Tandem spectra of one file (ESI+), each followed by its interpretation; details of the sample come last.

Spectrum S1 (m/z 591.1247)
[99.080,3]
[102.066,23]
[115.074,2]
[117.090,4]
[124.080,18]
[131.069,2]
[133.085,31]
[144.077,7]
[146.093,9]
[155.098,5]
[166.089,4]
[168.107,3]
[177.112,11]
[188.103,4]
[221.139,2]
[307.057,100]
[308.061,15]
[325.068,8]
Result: Composition C32H24NaO10+; not identified further. Observed at 8.5 min.

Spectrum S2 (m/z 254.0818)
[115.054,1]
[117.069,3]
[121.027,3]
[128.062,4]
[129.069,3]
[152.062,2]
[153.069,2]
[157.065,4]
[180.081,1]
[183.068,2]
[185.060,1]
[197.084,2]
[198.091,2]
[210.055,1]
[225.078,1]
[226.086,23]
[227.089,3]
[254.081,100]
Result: Composition C15H12NO3+; not identified further. Observed at 8.6 min.
Fragment ions: 254.081: precursor | 226.086: C14H12NO2+ (loss of CO) | 210.055: C13H8NO2+ (loss of C2H4O) | 198.091: C13H12NO+ (loss of C2O2) | 185.060: C12H9O2+ (loss of C3H3NO) | 180.081: C13H10N+ (loss of C2H2O3) | 157.065: C11H9O+ (loss of C4H3NO2) | 153.069: C12H9+ | 129.069: C10H9+ | 121.027: C7H5O2+ | 117.069: C9H9+ | 115.054: C9H7+

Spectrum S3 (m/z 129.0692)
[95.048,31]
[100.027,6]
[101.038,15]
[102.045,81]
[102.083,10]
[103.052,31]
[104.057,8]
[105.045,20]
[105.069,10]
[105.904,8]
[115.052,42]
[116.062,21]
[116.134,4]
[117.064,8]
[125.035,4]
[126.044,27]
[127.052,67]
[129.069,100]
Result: Composition C10H9+; not identified further. Observed at 8.4 min.
Fragment ions: 129.069: precursor | 115.052: C9H7+ (loss of CH2) | 103.052: C8H7+ (loss of C2H2) | 101.038: C8H5+ (loss of C2H4)
Candidates for C10H8 [M+H]+, with the chance of each: naphthalene, c1ccc2ccccc2c1 (0.30) | other (0.70)

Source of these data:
Species: Photorhabdus or Xenorhabdus
MS platform: impact
Preparation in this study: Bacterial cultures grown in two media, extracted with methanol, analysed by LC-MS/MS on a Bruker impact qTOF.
Method: Bruker impact qTOF LC-MS/MS
Material: bacterial culture extract
Extract: methanol
Dataset: PhotoXeno Thai screen
